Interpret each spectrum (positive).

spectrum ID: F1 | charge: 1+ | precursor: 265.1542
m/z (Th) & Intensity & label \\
99.0085 & 787 & C4H3O3+ (loss of C10H18N2) \\
103.0519 & 384 &  \\
116.0676 & 787 &  \\
117.9032 & 307 &  \\
120.0194 & 576 &  \\
120.0804 & 9999 & C8H10N+ (loss of C6H11NO3) \\
121.0847 & 614 &  \\
133.1039 & 422 &  \\
146.0627 & 403 &  \\
157.0013 & 537 &  \\
181.0131 & 537 &  \\
190.9650 & 403 &  \\
195.9645 & 384 &  \\
199.1753 & 576 &  \\
205.1325 & 691 &  \\
214.9223 & 845 &  \\
219.1472 & 384 &  \\
220.1531 & 614 &  \\
221.1169 & 422 & C13H17O3+ (loss of CH4N2) \\
243.0868 & 384 &  \\
245.1468 & 557 &  \\
246.0788 & 557 &  \\
247.0172 & 883 &  \\
262.0992 & 460 &  \\
265.1548 & 2898 & C14H21N2O3+ precursor \\
//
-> C14H21N2O3+; most likely C14H20N2O3 as [M+H]+. No structure assigned. Class: Carboxylic acids and derivatives. RT = 128 s

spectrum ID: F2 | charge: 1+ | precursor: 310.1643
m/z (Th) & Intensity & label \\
106.0477 & 286 &  \\
120.0544 & 296 &  \\
120.0781 & 353 &  \\
130.0640 & 334 &  \\
131.0430 & 372 &  \\
147.0436 & 382 &  \\
147.0802 & 420 & C10H11O+ (loss of C6H13NO4) \\
149.0226 & 458 & C8H5O3+ (loss of C8H19NO2) \\
149.0520 & 353 &  \\
172.0702 & 296 &  \\
175.0397 & 2556 &  \\
185.1659 & 315 &  \\
207.0643 & 1278 & C11H11O4+ (loss of C5H13NO) \\
209.0409 & 286 &  \\
217.2709 & 296 &  \\
228.1895 & 277 &  \\
248.0349 & 258 &  \\
251.0931 & 9999 & C13H15O5+ (loss of C3H9N) \\
252.1030 & 1164 &  \\
253.1006 & 601 &  \\
264.1710 & 305 &  \\
273.1161 & 324 &  \\
274.1185 & 315 &  \\
278.9704 & 267 &  \\
287.9953 & 267 &  \\
288.1089 & 277 &  \\
308.1812 & 391 &  \\
310.1646 & 3730 & C16H24NO5+ precursor \\
//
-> Ion formula C16H24NO5+; adduct and structure open. Class: Cinnamic acids and derivatives. RT = 151 s

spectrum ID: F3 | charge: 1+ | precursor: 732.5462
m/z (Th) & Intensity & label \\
85.1001 & 308 &  \\
87.0439 & 236 & C4H7O2+ \\
89.0602 & 959 & C4H9O2+ \\
91.0765 & 117 & C4H11O2+ \\
99.1171 & 198 & C7H15+ \\
111.1175 & 133 & C8H15+ \\
117.0901 & 276 &  \\
118.0856 & 182 &  \\
121.1033 & 238 &  \\
131.0697 & 198 & C6H11O3+ \\
133.0859 & 2121 &  \\
149.1359 & 128 &  \\
169.1948 & 231 & C12H25+ \\
177.1133 & 906 & C8H17O4+ \\
178.1127 & 182 &  \\
213.2214 & 126 & C14H29O+ \\
221.1342 & 184 & C17H17+ \\
257.2464 & 213 & C16H33O2+ \\
301.2681 & 164 &  \\
309.1938 & 142 &  \\
437.2687 & 128 &  \\
497.2870 & 128 &  \\
672.5248 & 133 &  \\
715.5176 & 1110 & C36H75O13+ (loss of NH3) \\
716.5209 & 530 &  \\
729.4749 & 155 &  \\
730.4987 & 119 &  \\
732.5466 & 9999 & C36H78NO13+ precursor \\
//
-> Ion formula C36H78NO13+; adduct and structure open. Class: Organooxygen compounds. RT = 390 s

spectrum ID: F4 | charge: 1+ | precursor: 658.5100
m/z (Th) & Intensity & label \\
85.1011 & 366 & C6H13+ \\
87.0447 & 262 & C4H7O2+ \\
89.0607 & 2160 & C4H9O2+ \\
107.0855 & 150 & C8H11+ \\
113.1315 & 193 &  \\
117.0916 & 269 & C6H13O2+ \\
133.0869 & 1839 &  \\
134.0900 & 258 &  \\
135.1165 & 117 & C10H15+ \\
161.1348 & 124 &  \\
177.1121 & 795 & C8H17O4+ \\
178.1194 & 146 &  \\
183.2113 & 364 & C13H27+ \\
221.1398 & 150 & C10H21O5+ \\
265.1645 & 220 & C12H25O6+ \\
271.2640 & 299 & C17H35O2+ \\
283.1778 & 119 &  \\
292.2338 & 115 &  \\
310.1942 & 117 &  \\
315.2801 & 177 &  \\
415.2569 & 108 & C18H39O10+ \\
459.2768 & 316 &  \\
597.4489 & 155 &  \\
641.4835 & 2258 & C33H69O11+ (loss of NH3) \\
642.4814 & 842 & C32H68NO11+ (loss of CH4) \\
643.4933 & 343 &  \\
656.7203 & 166 &  \\
658.5108 & 9999 & C33H72NO11+ precursor \\
//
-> Ion formula C33H72NO11+; adduct and structure open. Class: Organooxygen compounds. RT = 411 s

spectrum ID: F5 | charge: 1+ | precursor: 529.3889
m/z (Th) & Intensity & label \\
87.0222 & 1084 &  \\
87.0441 & 1175 & C4H7O2+ \\
94.9734 & 1175 &  \\
101.0984 & 1175 &  \\
115.0693 & 843 &  \\
117.0917 & 9999 & C6H13O2+ \\
118.0939 & 2169 &  \\
137.1066 & 964 &  \\
146.1133 & 1927 &  \\
159.1184 & 1837 &  \\
175.1327 & 6445 & C9H19O3+ \\
177.1367 & 843 &  \\
233.1722 & 2771 &  \\
234.1731 & 903 &  \\
251.1913 & 1385 &  \\
252.2029 & 693 &  \\
275.2060 & 693 &  \\
289.1619 & 663 &  \\
289.1990 & 843 &  \\
291.2085 & 873 &  \\
313.2795 & 873 &  \\
339.3282 & 4216 & C22H43O2+ (loss of C11H10O3) \\
430.9474 & 1024 &  \\
445.2974 & 843 & C27H41O5+ (loss of C6H12) \\
483.3832 & 873 & C32H51O3+ (loss of CH2O2) \\
490.7014 & 693 &  \\
526.4188 & 693 &  \\
527.4144 & 1144 &  \\
//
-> Ion formula C33H53O5+; adduct and structure open. RT = 521 s

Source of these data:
Sample origin: Homo sapiens
Acquired on: maXis impact HD
Material: stool (fecal swab)
Method: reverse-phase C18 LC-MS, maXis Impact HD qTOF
Extract: 90% ethanol-water
Data set: American Gut Phase 1 - Metabolomics
Repository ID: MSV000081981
